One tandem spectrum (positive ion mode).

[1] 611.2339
{"mass": [341.1127, 295.1056, 89.0605, 342.1216, 259.1105, 428.1520, 279.1175, 203.0837, 133.0878, 323.1062, 235.8545, 433.7642, 180.1035, 570.0966], "rel": [100.0, 34.2, 21.8, 19.3, 7.3, 6.9, 6.6, 5.9, 5.5, 5.5, 5.1, 5.0, 4.7, 4.3], "annotation": ["", "", "", "", "", "", "", "", "", "", "", "", "C7H15FNO3+", ""]}
Annotation: Formula only (level 4): C33H33F3N2O6, [M+H]+. Observed at 223 s.

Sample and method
Organism: Homo sapiens
Instrument: Q Exactive
Preparation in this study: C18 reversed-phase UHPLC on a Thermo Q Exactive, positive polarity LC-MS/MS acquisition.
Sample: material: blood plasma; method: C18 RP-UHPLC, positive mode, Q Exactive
Project: ONR HumanStudy
MassIVE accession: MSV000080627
